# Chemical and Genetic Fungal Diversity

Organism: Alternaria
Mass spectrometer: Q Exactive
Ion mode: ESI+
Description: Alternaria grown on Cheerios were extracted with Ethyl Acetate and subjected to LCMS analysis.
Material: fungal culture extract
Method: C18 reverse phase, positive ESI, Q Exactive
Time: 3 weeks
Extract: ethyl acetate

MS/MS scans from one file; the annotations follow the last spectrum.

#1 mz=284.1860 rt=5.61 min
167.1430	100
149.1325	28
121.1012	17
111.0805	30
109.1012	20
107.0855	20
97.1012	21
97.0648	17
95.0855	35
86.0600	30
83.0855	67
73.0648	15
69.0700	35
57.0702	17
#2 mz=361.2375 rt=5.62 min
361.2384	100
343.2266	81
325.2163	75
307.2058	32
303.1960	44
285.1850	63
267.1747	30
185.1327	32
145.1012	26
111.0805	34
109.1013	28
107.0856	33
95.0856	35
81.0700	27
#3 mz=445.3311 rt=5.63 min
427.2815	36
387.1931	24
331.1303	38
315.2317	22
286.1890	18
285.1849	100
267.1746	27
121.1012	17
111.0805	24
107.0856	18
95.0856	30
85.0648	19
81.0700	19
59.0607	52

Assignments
1 (284.1860): Composition C15H26NO4+; not identified further. Estimated probability 0.98.
Assigned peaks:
- 57.0702 C4H9+
- 69.0700 C5H9+
- 73.0648 C4H9O+
- 83.0855 C6H11+
- 86.0600 C4H8NO+
- 95.0855 C7H11+
- 97.0648 C6H9O+
- 97.1012 C7H13+
- 107.0855 C8H11+
- 109.1012 C8H13+
- 111.0805 C7H11O+
- 149.1325 C11H17+
- 167.1430 C11H19O+
2 (361.2375): C22H33O4+; most likely C22H32O4 as [M+H]+. No structure assigned. Estimated probability 0.80.
Assigned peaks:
- 81.0700 C6H9+
- 95.0856 C7H11+
- 107.0856 C8H11+
- 109.1013 C8H13+
- 111.0805 C7H11O+
- 145.1012 C11H13+
- 185.1327 C14H17+
- 267.1747 C19H23O+ (loss of C3H10O3)
- 285.1850 C19H25O2+ (loss of C3H8O2)
- 303.1960 C19H27O3+ (loss of C3H6O)
- 307.2058 C22H27O+ (loss of 3 H2O)
- 325.2163 C22H29O2+ (loss of 2 H2O)
- 343.2266 C22H31O3+ (loss of H2O)
- 361.2384 precursor
3 (445.3311): Composition C28H45O4+; not identified further.
Assigned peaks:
- 81.0700 C6H9+
- 85.0648 C5H9O+
- 95.0856 C7H11+
- 107.0856 C8H11+
- 111.0805 C7H11O+
- 285.1849 C19H25O2+
- 315.2317 C21H31O2+
